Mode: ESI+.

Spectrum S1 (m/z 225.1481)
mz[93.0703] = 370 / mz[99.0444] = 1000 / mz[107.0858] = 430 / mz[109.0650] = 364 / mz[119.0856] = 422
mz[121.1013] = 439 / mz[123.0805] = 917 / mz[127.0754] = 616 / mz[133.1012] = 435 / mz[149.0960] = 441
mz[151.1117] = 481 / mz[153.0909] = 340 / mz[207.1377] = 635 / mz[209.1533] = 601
The ion is C13H21O3+. Estimated probability 1.00. RT 2.2 min.
Annotated peaks: 93.0703 = C7H9+ loss of C6H12O3; 99.0444 = C5H7O2+ loss of C8H14O; 107.0858 = C8H11+ loss of C5H10O3; 109.0650 = C7H9O+ loss of C6H12O2; 119.0856 = C9H11+ loss of C4H10O3; 121.1013 = C9H13+ loss of C4H8O3; 123.0805 = C8H11O+ loss of C5H10O2; 127.0754 = C7H11O2+ loss of C6H10O; 133.1012 = C10H13+ loss of C3H8O3; 149.0960 = C10H13O+ loss of C3H8O2; 151.1117 = C10H15O+ loss of C3H6O2; 153.0909 = C9H13O2+ loss of C4H8O; 207.1377 = C13H19O2+ loss of H2O

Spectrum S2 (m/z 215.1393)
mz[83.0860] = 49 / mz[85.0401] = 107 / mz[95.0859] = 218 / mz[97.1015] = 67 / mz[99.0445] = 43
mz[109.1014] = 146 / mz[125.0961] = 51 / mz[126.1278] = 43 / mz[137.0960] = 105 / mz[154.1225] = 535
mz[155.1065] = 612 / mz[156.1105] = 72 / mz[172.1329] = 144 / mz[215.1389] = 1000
Ion formula probably C10H19N2O3+. Estimated probability 0.83. RT 2.2 min.
Annotated peaks: 83.0860 = C6H11+ loss of C4H8N2O3; 85.0401 = C3H5N2O+ loss of C7H14O2; 95.0859 = C7H11+ loss of C3H8N2O3; 97.1015 = C7H13+ loss of C3H6N2O3; 99.0445 = C5H7O2+ loss of C5H12N2O; 109.1014 = C8H13+ loss of C2H6N2O3; 125.0961 = C8H13O+ loss of C2H6N2O2; 126.1278 = C8H16N+ loss of C2H3NO3; 137.0960 = C9H13O+ loss of CH6N2O2; 154.1225 = C9H16NO+ loss of CH3NO2; 155.1065 = C9H15O2+ loss of CH4N2O; 172.1329 = C9H18NO2+ loss of HNCO; 215.1389 = C10H19N2O3+ (precursor)

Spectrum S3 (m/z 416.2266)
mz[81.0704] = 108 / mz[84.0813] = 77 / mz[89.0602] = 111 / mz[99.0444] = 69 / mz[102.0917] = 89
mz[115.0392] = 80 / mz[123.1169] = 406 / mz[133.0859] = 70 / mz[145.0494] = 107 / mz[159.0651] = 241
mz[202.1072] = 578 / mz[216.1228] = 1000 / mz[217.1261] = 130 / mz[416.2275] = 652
C20H34NO8+; most likely C20H33NO8 as [M+H]+. No structure assigned. Estimated probability 0.96. RT 2.2 min.
Annotated peaks: 81.0704 = C6H9+; 84.0813 = C5H10N+; 89.0602 = C4H9O2+; 99.0444 = C5H7O2+; 102.0917 = C5H12NO+; 115.0392 = C5H7O3+; 123.1169 = C9H15+; 133.0859 = C6H13O3+; 145.0494 = C6H9O4+; 159.0651 = C7H11O4+; 202.1072 = C9H16NO4+; 216.1228 = C10H18NO4+; 416.2275 = C20H34NO8+ (precursor)

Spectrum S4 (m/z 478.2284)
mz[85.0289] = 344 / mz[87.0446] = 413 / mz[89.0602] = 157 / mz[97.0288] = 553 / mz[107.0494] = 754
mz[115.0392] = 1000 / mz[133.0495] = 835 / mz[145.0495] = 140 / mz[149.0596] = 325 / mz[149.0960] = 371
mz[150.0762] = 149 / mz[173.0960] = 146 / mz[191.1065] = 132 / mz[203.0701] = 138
Level 2: C21H32O11 | [M+NH4]+ | O(C(C)CCc1ccc(O)cc1)C1OC(COC2OCC(O)(CO)C2O)C(O)C(O)C1O Isomers are not excluded. Class: Lipids and lipid-like molecules > Fatty Acyls. RT 2.2 min.
Annotated peaks: 85.0289 = C4H5O2+; 87.0446 = C4H7O2+; 97.0288 = C5H5O2+; 107.0494 = C7H7O+; 115.0392 = C5H7O3+; 133.0495 = C5H9O4+; 145.0495 = C6H9O4+; 149.0596 = C9H9O2+; 149.0960 = C10H13O+; 150.0762 = C5H12NO4+; 173.0960 = C12H13O+; 191.1065 = C12H15O2+; 203.0701 = C12H11O3+

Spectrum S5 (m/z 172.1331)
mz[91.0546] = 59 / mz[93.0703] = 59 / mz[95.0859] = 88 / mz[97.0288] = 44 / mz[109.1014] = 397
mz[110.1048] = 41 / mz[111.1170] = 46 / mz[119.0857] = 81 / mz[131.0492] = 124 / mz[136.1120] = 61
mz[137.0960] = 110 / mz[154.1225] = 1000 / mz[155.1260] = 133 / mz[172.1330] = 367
The ion is C9H18NO2+. Estimated probability 1.00. RT 2.2 min.
Annotated peaks: 91.0546 = C7H7+ loss of C2H11NO2; 93.0703 = C7H9+ loss of C2H9NO2; 95.0859 = C7H11+ loss of C2H7NO2; 109.1014 = C8H13+ loss of CH5NO2; 111.1170 = C8H15+ loss of CH3NO2; 119.0857 = C9H11+ loss of 2 H2O + NH3; 136.1120 = C9H14N+ loss of 2 H2O; 137.0960 = C9H13O+ loss of H2O + NH3; 154.1225 = C9H16NO+ loss of H2O; 172.1330 = C9H18NO2+ (precursor)

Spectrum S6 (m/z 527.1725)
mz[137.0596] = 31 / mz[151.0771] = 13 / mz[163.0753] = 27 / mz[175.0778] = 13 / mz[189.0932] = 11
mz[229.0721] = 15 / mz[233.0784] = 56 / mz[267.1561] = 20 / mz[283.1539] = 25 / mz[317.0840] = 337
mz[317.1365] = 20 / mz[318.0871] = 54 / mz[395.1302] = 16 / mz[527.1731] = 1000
C22H32NaO13+; most likely C22H32O13 as [M+Na]+. No structure assigned. Estimated probability 0.99. RT 2.2 min.
Chance of each structure for C22H32O13 [M+Na]+: COc1cc(C=CCO)cc(OC)c1OC1OC(COC2OCC(O)(CO)C2O)C(O)C(O)C1O 0.18; not listed 0.82
Annotated peaks: 137.0596 = C8H9O2+; 163.0753 = C10H11O2+; 233.0784 = C11H14NaO4+; 267.1561 = C13H24NaO4+; 283.1539 = C15H23O5+; 317.0840 = C11H18NaO9+; 317.1365 = C16H22NaO5+; 395.1302 = C17H24NaO9+ loss of C5H8O4; 527.1731 = C22H32NaO13+ (precursor)

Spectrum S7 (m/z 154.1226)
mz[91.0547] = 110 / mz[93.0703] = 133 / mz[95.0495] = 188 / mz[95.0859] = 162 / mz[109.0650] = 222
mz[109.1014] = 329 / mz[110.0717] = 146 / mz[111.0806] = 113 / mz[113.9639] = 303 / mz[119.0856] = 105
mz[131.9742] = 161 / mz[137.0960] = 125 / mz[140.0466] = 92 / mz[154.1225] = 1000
The ion is C9H16NO+. Estimated probability 0.96. May be an in-source fragment of S2. RT 2.2 min.
Annotated peaks: 91.0547 = C7H7+ loss of C2H9NO; 93.0703 = C7H9+ loss of C2H7NO; 95.0495 = C6H7O+ loss of C3H9N; 95.0859 = C7H11+ loss of C2H5NO; 109.0650 = C7H9O+ loss of C2H7N; 109.1014 = C8H13+ loss of CH3NO; 111.0806 = C7H11O+ loss of C2H5N; 119.0856 = C9H11+ loss of H2O + NH3; 137.0960 = C9H13O+ loss of NH3; 154.1225 = C9H16NO+ (precursor)

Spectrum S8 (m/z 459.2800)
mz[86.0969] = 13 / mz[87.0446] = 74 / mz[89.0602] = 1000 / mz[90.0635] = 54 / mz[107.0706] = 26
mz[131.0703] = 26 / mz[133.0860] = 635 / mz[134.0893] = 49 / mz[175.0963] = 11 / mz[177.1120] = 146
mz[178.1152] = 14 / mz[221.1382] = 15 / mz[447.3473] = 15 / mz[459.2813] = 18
C20H42O11, [M+H]+: decaethylene glycol or an isomer (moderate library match). OCCOCCOCCOCCOCCOCCOCCOCCOCCOCCO. Belongs to Organic oxygen compounds > Organooxygen compounds. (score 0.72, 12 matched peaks). RT 2.3 min.
Annotated peaks: 87.0446 = C4H7O2+; 89.0602 = C4H9O2+; 107.0706 = C4H11O3+; 131.0703 = C6H11O3+; 133.0860 = C6H13O3+; 175.0963 = C8H15O4+; 177.1120 = C8H17O4+; 221.1382 = C10H21O5+; 459.2813 = C20H43O11+ (precursor)

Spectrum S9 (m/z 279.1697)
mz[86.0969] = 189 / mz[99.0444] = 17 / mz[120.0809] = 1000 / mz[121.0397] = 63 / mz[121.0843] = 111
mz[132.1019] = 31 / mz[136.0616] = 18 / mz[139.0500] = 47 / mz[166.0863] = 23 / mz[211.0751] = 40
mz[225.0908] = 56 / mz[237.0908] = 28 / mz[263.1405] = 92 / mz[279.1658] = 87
C15H22N2O3, [M+H]+: H-Phe-Leu-OH or an isomer (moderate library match). CC(C)CC(NC(=O)C(N)Cc1ccccc1)C(=O)O Alternative with the same formula: Phenylalanylisoleucine (CCC(C)C(NC(=O)C(N)Cc1ccccc1)C(=O)O). Compound class: Organic acids and derivatives / Carboxylic acids and derivatives. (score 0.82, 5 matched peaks). RT 2.3 min.
Annotated peaks: 86.0969 = C5H12N+ loss of C10H11NO3; 120.0809 = C8H10N+ loss of C7H13NO3; 132.1019 = C6H14NO2+ loss of C9H9NO

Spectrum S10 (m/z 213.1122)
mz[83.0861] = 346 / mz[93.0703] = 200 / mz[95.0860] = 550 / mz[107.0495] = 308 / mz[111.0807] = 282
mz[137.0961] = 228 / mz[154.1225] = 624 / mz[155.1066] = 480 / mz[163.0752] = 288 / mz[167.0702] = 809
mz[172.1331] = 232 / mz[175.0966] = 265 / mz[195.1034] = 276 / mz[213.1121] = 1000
C11H17O4+; most likely C11H16O4 as [M+H]+. No structure assigned. Estimated probability 0.90. RT 2.3 min.
Chance of each structure for C11H16O4 [M+H]+: 4-(3-hydroxypropyl)-2,6-dimethoxyphenol, COc1cc(CCCO)cc(OC)c1O 0.15; not listed 0.85
Annotated peaks: 83.0861 = C6H11+ loss of C5H6O4; 93.0703 = C7H9+ loss of C4H8O4; 95.0860 = C7H11+ loss of C4H6O4; 107.0495 = C7H7O+ loss of C4H10O3; 111.0807 = C7H11O+ loss of C4H6O3; 137.0961 = C9H13O+ loss of C2H4O3; 155.1066 = C9H15O2+ loss of C2H2O2; 163.0752 = C10H11O2+ loss of CH6O2; 167.0702 = C9H11O3+ loss of C2H6O; 175.0966 = C8H15O4+ loss of C3H2; 213.1121 = C11H17O4+ (precursor)

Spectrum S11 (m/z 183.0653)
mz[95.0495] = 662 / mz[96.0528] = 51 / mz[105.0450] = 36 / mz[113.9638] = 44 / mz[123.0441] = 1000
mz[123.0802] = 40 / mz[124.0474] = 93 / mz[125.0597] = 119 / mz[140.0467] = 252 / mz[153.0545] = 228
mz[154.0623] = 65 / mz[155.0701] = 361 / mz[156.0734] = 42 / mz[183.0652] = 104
C9H11O4+; most likely C9H10O4 as [M+H]+. No structure assigned. Estimated probability 0.98. RT 2.3 min.
Chance of each structure for C9H10O4 [M+H]+: Syringaldehyde, COc1cc(C=O)cc(OC)c1O 0.29; 5-hydroxy-2,4-dimethoxybenzaldehyde, COc1cc(OC)c(C=O)cc1O 0.03; 4-hydroxy-2,5-dimethoxybenzaldehyde, COc1cc(C=O)c(OC)cc1O 0.03; not listed 0.65
Annotated peaks: 95.0495 = C6H7O+ loss of C3H4O3; 123.0441 = C7H7O2+ loss of C2H4O2; 125.0597 = C7H9O2+ loss of C2H2O2; 140.0467 = C7H8O3+•; 153.0545 = C8H9O3+ loss of CH2O; 155.0701 = C8H11O3+ loss of CO; 183.0652 = C9H11O4+ (precursor)

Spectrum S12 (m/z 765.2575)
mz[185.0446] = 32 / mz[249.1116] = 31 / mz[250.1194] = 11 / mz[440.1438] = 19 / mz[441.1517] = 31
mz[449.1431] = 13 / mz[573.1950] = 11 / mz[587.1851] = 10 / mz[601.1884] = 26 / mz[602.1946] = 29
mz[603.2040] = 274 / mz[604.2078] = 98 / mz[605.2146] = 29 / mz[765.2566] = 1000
Level 2: Eleutheroside E | C34H46O18 | [M+Na]+ | COc1cc(C2OCC3C(c4cc(OC)c(OC5OC(CO)C(O)C(O)C5O)c(OC)c4)OCC23)cc(OC)c1OC1OC(CO)C(O)C(O)C1O Isomers are not excluded. (Lignans, neolignans and related compounds / Lignan glycosides). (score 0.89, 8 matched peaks). RT 2.3 min.
Annotated peaks: 185.0446 = C8H9O5+; 441.1517 = C22H26NaO8+; 601.1884 = C28H34NaO13+ loss of C6H12O5; 602.1946 = C28H35NaO13+•; 603.2040 = C28H36NaO13+ loss of C6H10O5; 765.2566 = C34H46NaO18+ (precursor)

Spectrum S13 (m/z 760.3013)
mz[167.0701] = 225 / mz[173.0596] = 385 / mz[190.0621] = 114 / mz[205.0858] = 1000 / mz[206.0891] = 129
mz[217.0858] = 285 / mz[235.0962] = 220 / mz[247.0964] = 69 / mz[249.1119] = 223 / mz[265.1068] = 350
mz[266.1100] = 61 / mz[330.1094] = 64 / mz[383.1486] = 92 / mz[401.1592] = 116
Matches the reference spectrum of Eleutheroside E. Formula C34H46O18, ion [M+NH4]+, structure COc1cc(C2OCC3C(c4cc(OC)c(OC5OC(CO)C(O)C(O)C5O)c(OC)c4)OCC23)cc(OC)c1OC1OC(CO)C(O)C(O)C1O. A positional isomer or stereoisomer could give the same spectrum. (Lignans, neolignans and related compounds > Lignan glycosides). RT 2.3 min.
Annotated peaks: 167.0701 = C9H11O3+; 173.0596 = C11H9O2+; 190.0621 = C11H10O3+•; 205.0858 = C12H13O3+; 217.0858 = C13H13O3+; 235.0962 = C13H15O4+; 247.0964 = C14H15O4+; 265.1068 = C14H17O5+; 383.1486 = C22H23O6+; 401.1592 = C22H25O7+

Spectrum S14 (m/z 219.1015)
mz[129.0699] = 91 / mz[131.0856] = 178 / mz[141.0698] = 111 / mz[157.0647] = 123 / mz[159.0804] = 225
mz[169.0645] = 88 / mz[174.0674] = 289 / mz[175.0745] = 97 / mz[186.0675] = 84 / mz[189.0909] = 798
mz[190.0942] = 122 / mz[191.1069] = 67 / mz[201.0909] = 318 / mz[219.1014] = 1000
The ion is C13H15O3+. Estimated probability 1.00. RT 2.3 min.
Annotated peaks: 129.0699 = C10H9+ loss of C3H6O3; 131.0856 = C10H11+ loss of C3H4O3; 141.0698 = C11H9+ loss of C2H6O3; 157.0647 = C11H9O+ loss of C2H6O2; 159.0804 = C11H11O+ loss of C2H4O2; 169.0645 = C12H9O+ loss of CH6O2; 174.0674 = C11H10O2+•; 175.0745 = C11H11O2+ loss of C2H4O; 186.0675 = C12H10O2+•; 189.0909 = C12H13O2+ loss of CH2O; 191.1069 = C12H15O2+ loss of CO; 201.0909 = C13H13O2+ loss of H2O; 219.1014 = C13H15O3+ (precursor)

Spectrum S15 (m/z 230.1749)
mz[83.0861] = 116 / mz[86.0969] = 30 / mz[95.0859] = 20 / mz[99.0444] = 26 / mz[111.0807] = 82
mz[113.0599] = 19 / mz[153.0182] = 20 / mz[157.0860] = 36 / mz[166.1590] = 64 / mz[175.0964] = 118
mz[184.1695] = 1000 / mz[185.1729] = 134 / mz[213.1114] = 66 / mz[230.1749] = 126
C12H24NO3+; most likely C12H23NO3 as [M+H]+. No structure assigned. Likely class: Carboxylic acids and derivatives. Estimated probability 0.98. RT 2.3 min.
Annotated peaks: 83.0861 = C6H11+ loss of C6H13NO3; 111.0807 = C7H11O+ loss of C5H13NO2; 166.1590 = C11H20N+ loss of CH2O2 + H2O; 184.1695 = C11H22NO+ loss of CH2O2; 230.1749 = C12H24NO3+ (precursor)

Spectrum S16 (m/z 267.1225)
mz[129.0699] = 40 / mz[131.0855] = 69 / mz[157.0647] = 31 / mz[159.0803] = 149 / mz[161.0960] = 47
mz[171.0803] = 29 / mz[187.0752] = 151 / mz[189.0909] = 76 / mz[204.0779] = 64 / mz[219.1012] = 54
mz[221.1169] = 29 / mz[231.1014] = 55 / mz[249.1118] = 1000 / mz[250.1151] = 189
C14H19O5+; most likely C14H18O5 as [M+H]+. No structure assigned. Estimated probability 0.95. RT 2.3 min.
Annotated peaks: 131.0855 = C10H11+ loss of C4H8O5; 159.0803 = C11H11O+ loss of C3H8O4; 161.0960 = C11H13O+ loss of C3H6O4; 187.0752 = C12H11O2+ loss of C2H8O3; 189.0909 = C12H13O2+ loss of C2H6O3; 219.1012 = C13H15O3+ loss of CH4O2; 231.1014 = C14H15O3+ loss of 2 H2O; 249.1118 = C14H17O4+ loss of H2O

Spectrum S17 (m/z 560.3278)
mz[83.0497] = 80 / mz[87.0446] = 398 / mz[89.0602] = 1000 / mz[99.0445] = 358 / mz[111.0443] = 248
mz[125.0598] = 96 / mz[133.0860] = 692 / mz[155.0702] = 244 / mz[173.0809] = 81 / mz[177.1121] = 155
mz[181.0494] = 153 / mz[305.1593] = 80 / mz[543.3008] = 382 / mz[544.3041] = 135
C24H50NO13+; most likely C24H46O13 as [M+NH4]+. No structure assigned. Estimated probability 0.96. RT 2.3 min.
Annotated peaks: 83.0497 = C5H7O+; 87.0446 = C4H7O2+; 89.0602 = C4H9O2+; 99.0445 = C5H7O2+; 111.0443 = C6H7O2+; 125.0598 = C7H9O2+; 133.0860 = C6H13O3+; 155.0702 = C8H11O3+; 173.0809 = C8H13O4+; 177.1121 = C8H17O4+; 181.0494 = C9H9O4+; 305.1593 = C14H25O7+; 543.3008 = C24H47O13+ loss of NH3

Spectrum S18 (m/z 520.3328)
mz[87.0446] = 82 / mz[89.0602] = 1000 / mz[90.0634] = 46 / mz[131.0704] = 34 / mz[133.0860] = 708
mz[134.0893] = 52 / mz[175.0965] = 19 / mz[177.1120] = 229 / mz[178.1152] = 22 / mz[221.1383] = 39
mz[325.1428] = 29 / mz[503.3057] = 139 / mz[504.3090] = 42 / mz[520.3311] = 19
Putatively undecaethylene glycol (C22H46O12, [M+NH4]+): OCCOCCOCCOCCOCCOCCOCCOCCOCCOCCOCCO. Belongs to Organic oxygen compounds > Organooxygen compounds. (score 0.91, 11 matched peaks). RT 2.3 min.
Annotated peaks: 87.0446 = C4H7O2+; 89.0602 = C4H9O2+ (*CCOCCO); 131.0704 = C6H11O3+; 133.0860 = C6H13O3+ (*CCOCCOCCO); 175.0965 = C8H15O4+; 177.1120 = C8H17O4+ (*CCOCCOCCOCCO); 221.1383 = C10H21O5+ (*CCOCCOCCOCCOCCO); 503.3057 = C22H47O12+ loss of NH3; 520.3311 = C22H50NO12+ (precursor)

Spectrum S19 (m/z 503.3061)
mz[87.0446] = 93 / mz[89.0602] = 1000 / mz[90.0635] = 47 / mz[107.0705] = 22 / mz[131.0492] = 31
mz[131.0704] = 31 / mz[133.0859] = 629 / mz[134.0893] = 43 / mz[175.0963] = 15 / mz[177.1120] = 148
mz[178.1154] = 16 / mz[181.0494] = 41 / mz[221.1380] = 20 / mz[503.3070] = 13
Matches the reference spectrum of undecaethylene glycol. Formula C22H46O12, ion [M+H]+, structure C(COCCOCCOCCOCCOCCOCCOCCO)OCCOCCOCCO. Stereochemistry is not determined. Class: Organic oxygen compounds / Organooxygen compounds. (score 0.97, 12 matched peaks). RT 2.3 min.
Annotated peaks: 87.0446 = C4H7O2+; 89.0602 = C4H9O2+ (*CCOCCO); 107.0705 = C4H11O3+ (*OCCOCCO); 131.0704 = C6H11O3+; 133.0859 = C6H13O3+ (*CCOCCOCCO); 175.0963 = C8H15O4+; 177.1120 = C8H17O4+ (*CCOCCOCCOCCO); 221.1380 = C10H21O5+ (*CCOCCOCCOCCOCCO); 503.3070 = C22H47O12+ (precursor)

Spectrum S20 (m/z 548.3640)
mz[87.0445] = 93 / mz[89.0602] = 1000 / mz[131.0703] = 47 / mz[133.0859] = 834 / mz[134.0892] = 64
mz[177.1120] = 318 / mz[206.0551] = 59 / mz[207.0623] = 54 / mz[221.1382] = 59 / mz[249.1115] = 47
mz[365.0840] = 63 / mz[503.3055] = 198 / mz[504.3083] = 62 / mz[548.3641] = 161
C24H54NO12+; most likely C24H50O12 as [M+NH4]+. No structure assigned. Likely class: Organooxygen compounds. Estimated probability 0.92. RT 2.3 min.
Chance of each structure for C24H50O12 [M+NH4]+: CCOCCOCCOCCOCCOCCOCCOCCOCCOCCOCCOCCO (in silico) 0.13; not listed 0.87
Annotated peaks: 87.0445 = C4H7O2+; 89.0602 = C4H9O2+; 131.0703 = C6H11O3+; 133.0859 = C6H13O3+; 177.1120 = C8H17O4+; 221.1382 = C10H21O5+; 249.1115 = C14H17O4+; 503.3055 = C22H47O12+ loss of C2H7N; 548.3641 = C24H54NO12+ (precursor)

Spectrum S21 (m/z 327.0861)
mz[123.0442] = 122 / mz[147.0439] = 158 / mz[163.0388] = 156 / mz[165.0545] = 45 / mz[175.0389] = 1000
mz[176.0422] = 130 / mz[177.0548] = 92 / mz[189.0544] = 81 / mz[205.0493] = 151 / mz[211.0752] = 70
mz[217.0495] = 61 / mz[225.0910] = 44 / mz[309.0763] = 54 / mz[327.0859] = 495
The ion is C18H15O6+. Likely class: Flavonoids. Estimated probability 1.00. RT 2.4 min.
Annotated peaks: 123.0442 = C7H7O2+; 147.0439 = C9H7O2+ loss of C9H8O4; 163.0388 = C9H7O3+ loss of C9H8O3; 165.0545 = C9H9O3+ loss of C9H6O3; 175.0389 = C10H7O3+ loss of C8H8O3; 177.0548 = C10H9O3+ loss of C8H6O3; 189.0544 = C11H9O3+ loss of C7H6O3; 205.0493 = C11H9O4+ loss of C7H6O2; 211.0752 = C14H11O2+ loss of C4H4O4; 217.0495 = C12H9O4+ loss of C6H6O2; 225.0910 = C15H13O2+ loss of C3H2O4; 309.0763 = C18H13O5+ loss of H2O; 327.0859 = C18H15O6+ (precursor)

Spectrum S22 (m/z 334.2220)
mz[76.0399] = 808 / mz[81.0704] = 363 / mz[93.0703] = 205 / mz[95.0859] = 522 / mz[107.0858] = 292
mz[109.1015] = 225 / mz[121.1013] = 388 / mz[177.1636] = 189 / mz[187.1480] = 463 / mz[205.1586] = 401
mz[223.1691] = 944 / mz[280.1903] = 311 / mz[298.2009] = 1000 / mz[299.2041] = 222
C16H32NO6+; most likely C16H31NO6 as [M+H]+. No structure assigned. Likely class: Carboxylic acids and derivatives. Estimated probability 0.99. RT 2.4 min.
Chance of each structure for C16H31NO6 [M+H]+: O=C(O)CNC(=O)CCCCCCCC(O)C(O)CCCCO (in silico) 0.13; not listed 0.87
Annotated peaks: 76.0399 = C2H6NO2+; 81.0704 = C6H9+; 93.0703 = C7H9+; 95.0859 = C7H11+; 107.0858 = C8H11+; 109.1015 = C8H13+; 121.1013 = C9H13+; 177.1636 = C13H21+ loss of C3H11NO6; 187.1480 = C14H19+ loss of C2H13NO6; 205.1586 = C14H21O+ loss of C2H11NO5; 223.1691 = C14H23O2+ loss of C2H9NO4; 280.1903 = C16H26NO3+ loss of 3 H2O; 298.2009 = C16H28NO4+ loss of 2 H2O

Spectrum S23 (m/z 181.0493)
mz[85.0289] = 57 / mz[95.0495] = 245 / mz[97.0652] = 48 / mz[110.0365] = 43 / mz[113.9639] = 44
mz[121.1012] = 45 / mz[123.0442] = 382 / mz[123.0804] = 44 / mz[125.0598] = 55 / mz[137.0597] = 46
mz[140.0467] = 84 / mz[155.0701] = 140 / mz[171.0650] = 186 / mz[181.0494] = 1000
The ion is C9H9O4+. May be an in-source fragment. Estimated probability 1.00. RT 2.4 min.
Annotated peaks: 85.0289 = C4H5O2+ loss of C5H4O2; 95.0495 = C6H7O+ loss of C3H2O3; 97.0652 = C6H9O+ loss of C3O3; 110.0365 = C6H6O2+•; 123.0442 = C7H7O2+ loss of C2H2O2; 125.0598 = C7H9O2+ loss of C2O2; 137.0597 = C8H9O2+ loss of CO2; 140.0467 = C7H8O3+•; 181.0494 = C9H9O4+ (precursor)

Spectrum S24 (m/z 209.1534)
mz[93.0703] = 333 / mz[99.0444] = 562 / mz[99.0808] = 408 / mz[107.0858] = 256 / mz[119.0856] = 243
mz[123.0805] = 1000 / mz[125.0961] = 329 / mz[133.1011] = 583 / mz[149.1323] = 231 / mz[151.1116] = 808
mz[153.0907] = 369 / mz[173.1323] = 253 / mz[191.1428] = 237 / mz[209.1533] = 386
The ion is C13H21O2+. Estimated probability 1.00. RT 2.4 min.
Annotated peaks: 93.0703 = C7H9+ loss of C6H12O2; 99.0444 = C5H7O2+ loss of C8H14; 99.0808 = C6H11O+ loss of C7H10O; 107.0858 = C8H11+ loss of C5H10O2; 119.0856 = C9H11+ loss of C4H10O2; 123.0805 = C8H11O+ loss of C5H10O; 125.0961 = C8H13O+ loss of C5H8O; 133.1011 = C10H13+ loss of C3H8O2; 149.1323 = C11H17+ loss of C2H4O2; 151.1116 = C10H15O+ loss of C3H6O; 153.0907 = C9H13O2+ loss of C4H8; 173.1323 = C13H17+ loss of 2 H2O; 191.1428 = C13H19O+ loss of H2O; 209.1533 = C13H21O2+ (precursor)

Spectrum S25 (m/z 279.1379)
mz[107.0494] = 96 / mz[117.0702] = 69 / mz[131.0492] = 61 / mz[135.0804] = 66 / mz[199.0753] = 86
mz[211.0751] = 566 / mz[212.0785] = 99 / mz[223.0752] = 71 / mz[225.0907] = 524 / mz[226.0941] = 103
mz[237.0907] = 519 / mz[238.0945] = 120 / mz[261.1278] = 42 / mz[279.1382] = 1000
The ion is C19H19O2+. Estimated probability 0.99. RT 2.4 min.
Annotated peaks: 107.0494 = C7H7O+ loss of C12H12O; 117.0702 = C9H9+ loss of C10H10O2; 131.0492 = C9H7O+ loss of C10H12O; 135.0804 = C9H11O+ loss of C10H8O; 199.0753 = C13H11O2+ loss of C6H8; 211.0751 = C14H11O2+ loss of C5H8; 223.0752 = C15H11O2+ loss of C4H8; 225.0907 = C15H13O2+ loss of C4H6; 237.0907 = C16H13O2+ loss of C3H6; 261.1278 = C19H17O+ loss of H2O; 279.1382 = C19H19O2+ (precursor)

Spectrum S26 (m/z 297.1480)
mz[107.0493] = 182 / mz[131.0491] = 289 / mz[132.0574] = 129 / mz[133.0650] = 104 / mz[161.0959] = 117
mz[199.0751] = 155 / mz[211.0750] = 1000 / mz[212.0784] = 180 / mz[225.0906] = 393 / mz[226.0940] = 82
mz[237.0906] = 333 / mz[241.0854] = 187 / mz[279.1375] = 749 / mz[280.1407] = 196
The ion is C19H21O3+. Estimated probability 1.00. RT 2.4 min.
Annotated peaks: 107.0493 = C7H7O+ loss of C12H14O2; 131.0491 = C9H7O+ loss of C10H14O2; 132.0574 = C9H8O+•; 133.0650 = C9H9O+ loss of C10H12O2; 161.0959 = C11H13O+ loss of C8H8O2; 199.0751 = C13H11O2+ loss of C6H10O; 211.0750 = C14H11O2+ loss of C5H10O; 225.0906 = C15H13O2+ loss of C4H8O; 237.0906 = C16H13O2+ loss of C3H8O; 241.0854 = C15H13O3+ loss of C4H8; 279.1375 = C19H19O2+ loss of H2O

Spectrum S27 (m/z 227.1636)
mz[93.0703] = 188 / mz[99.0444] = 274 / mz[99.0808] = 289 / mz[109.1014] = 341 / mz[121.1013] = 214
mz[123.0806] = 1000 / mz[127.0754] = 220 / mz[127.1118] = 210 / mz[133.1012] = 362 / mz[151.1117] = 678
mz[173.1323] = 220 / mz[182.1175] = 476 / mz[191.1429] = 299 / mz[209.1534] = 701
C13H23O3+; most likely C13H22O3 as [M+H]+. No structure assigned. Estimated probability 0.97. RT 2.4 min.
Annotated peaks: 93.0703 = C7H9+ loss of C6H14O3; 99.0444 = C5H7O2+ loss of C8H16O; 99.0808 = C6H11O+ loss of C7H12O2; 109.1014 = C8H13+ loss of C5H10O3; 121.1013 = C9H13+ loss of C4H10O3; 123.0806 = C8H11O+ loss of C5H12O2; 127.0754 = C7H11O2+ loss of C6H12O; 127.1118 = C8H15O+ loss of C5H8O2; 133.1012 = C10H13+ loss of C3H10O3; 151.1117 = C10H15O+ loss of C3H8O2; 173.1323 = C13H17+ loss of 3 H2O; 191.1429 = C13H19O+ loss of 2 H2O; 209.1534 = C13H21O2+ loss of H2O

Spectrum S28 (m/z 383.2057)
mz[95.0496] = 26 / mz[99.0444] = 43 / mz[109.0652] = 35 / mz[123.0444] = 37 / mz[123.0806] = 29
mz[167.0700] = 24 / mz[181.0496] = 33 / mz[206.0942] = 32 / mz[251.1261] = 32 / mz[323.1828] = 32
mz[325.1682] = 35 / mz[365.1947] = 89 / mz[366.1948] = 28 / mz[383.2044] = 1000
Level 4: C20H30O7 | [M+H]+. RT 2.4 min.
Annotated peaks: 95.0496 = C6H7O+; 99.0444 = C5H7O2+; 109.0652 = C7H9O+; 123.0444 = C7H7O2+; 123.0806 = C8H11O+; 167.0700 = C9H11O3+; 181.0496 = C9H9O4+; 206.0942 = C12H14O3+•; 365.1947 = C20H29O6+ loss of H2O; 383.2044 = C20H31O7+ (precursor)

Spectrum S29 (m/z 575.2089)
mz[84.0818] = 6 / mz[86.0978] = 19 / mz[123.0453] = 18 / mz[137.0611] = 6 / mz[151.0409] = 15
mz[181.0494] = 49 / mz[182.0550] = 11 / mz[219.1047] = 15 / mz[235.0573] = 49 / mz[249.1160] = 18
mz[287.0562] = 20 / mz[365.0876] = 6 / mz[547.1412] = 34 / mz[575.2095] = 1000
Unassigned. RT 2.4 min.

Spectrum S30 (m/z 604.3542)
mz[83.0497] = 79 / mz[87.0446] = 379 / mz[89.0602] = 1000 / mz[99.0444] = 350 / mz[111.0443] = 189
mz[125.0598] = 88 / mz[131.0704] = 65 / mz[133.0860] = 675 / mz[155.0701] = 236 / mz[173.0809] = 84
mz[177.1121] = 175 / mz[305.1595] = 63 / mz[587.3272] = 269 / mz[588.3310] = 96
C26H54NO14+; most likely C26H50O14 as [M+NH4]+. No structure assigned. Estimated probability 0.97. RT 2.4 min.
Annotated peaks: 83.0497 = C5H7O+; 87.0446 = C4H7O2+; 89.0602 = C4H9O2+; 99.0444 = C5H7O2+; 111.0443 = C6H7O2+; 125.0598 = C7H9O2+; 131.0704 = C6H11O3+; 133.0860 = C6H13O3+; 155.0701 = C8H11O3+; 173.0809 = C8H13O4+; 177.1121 = C8H17O4+; 305.1595 = C14H25O7+; 587.3272 = C26H51O14+ loss of NH3

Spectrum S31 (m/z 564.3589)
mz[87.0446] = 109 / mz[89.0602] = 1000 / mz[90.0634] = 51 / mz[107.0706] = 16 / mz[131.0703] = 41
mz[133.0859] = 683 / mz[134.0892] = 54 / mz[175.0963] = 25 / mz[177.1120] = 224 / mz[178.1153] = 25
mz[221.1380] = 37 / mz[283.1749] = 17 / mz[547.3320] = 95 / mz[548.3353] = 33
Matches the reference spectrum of dodecaethylene glycol. Formula C24H50O13, ion [M+NH4]+, structure OCCOCCOCCOCCOCCOCCOCCOCCOCCOCCOCCOCCO. (Organic oxygen compounds / Organooxygen compounds). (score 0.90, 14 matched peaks). RT 2.4 min.
Annotated peaks: 87.0446 = C4H7O2+; 89.0602 = C4H9O2+ (*CCOCCO); 131.0703 = C6H11O3+; 133.0859 = C6H13O3+ (*CCOCCOCCO); 175.0963 = C8H15O4+; 177.1120 = C8H17O4+ (*CCOCCOCCOCCO); 221.1380 = C10H21O5+ (*CCOCCOCCOCCOCCO); 547.3320 = C24H51O13+ loss of NH3

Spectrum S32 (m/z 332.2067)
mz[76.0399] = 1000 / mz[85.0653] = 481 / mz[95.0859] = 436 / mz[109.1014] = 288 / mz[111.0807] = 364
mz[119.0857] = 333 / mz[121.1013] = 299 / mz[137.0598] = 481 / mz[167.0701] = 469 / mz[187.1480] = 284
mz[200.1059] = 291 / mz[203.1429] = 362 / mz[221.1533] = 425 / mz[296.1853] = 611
C16H30NO6+; most likely C16H29NO6 as [M+H]+. No structure assigned. Estimated probability 0.93. RT 2.4 min.
Annotated peaks: 76.0399 = C2H6NO2+; 85.0653 = C5H9O+; 95.0859 = C7H11+; 109.1014 = C8H13+; 111.0807 = C7H11O+; 119.0857 = C9H11+; 121.1013 = C9H13+; 137.0598 = C8H9O2+ loss of C8H21NO4; 167.0701 = C9H11O3+ loss of C7H19NO3; 187.1480 = C14H19+ loss of C2H11NO6; 203.1429 = C14H19O+ loss of C2H11NO5; 221.1533 = C14H21O2+ loss of C2H9NO4; 296.1853 = C16H26NO4+ loss of 2 H2O

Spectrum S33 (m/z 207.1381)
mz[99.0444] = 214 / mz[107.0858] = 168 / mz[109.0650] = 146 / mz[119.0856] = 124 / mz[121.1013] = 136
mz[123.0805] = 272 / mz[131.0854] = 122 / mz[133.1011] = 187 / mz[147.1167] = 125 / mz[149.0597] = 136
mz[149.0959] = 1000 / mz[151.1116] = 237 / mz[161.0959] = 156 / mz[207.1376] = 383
The ion is C13H19O2+. Estimated probability 1.00. RT 2.5 min.
Annotated peaks: 99.0444 = C5H7O2+ loss of C8H12; 107.0858 = C8H11+ loss of C5H8O2; 109.0650 = C7H9O+ loss of C6H10O; 119.0856 = C9H11+ loss of C4H8O2; 121.1013 = C9H13+ loss of C4H6O2; 123.0805 = C8H11O+ loss of C5H8O; 131.0854 = C10H11+ loss of C3H8O2; 133.1011 = C10H13+ loss of C3H6O2; 147.1167 = C11H15+ loss of C2H4O2; 149.0597 = C9H9O2+ loss of C4H10; 149.0959 = C10H13O+ loss of C3H6O; 151.1116 = C10H15O+ loss of C3H4O; 161.0959 = C11H13O+ loss of C2H6O; 207.1376 = C13H19O2+ (precursor)

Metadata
Source: Homo sapiens
Instrument: Q Exactive
Preparation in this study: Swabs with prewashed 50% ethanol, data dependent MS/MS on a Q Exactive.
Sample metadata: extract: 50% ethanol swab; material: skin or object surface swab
Study: MS Group 4 Person 4.1 through 4.4
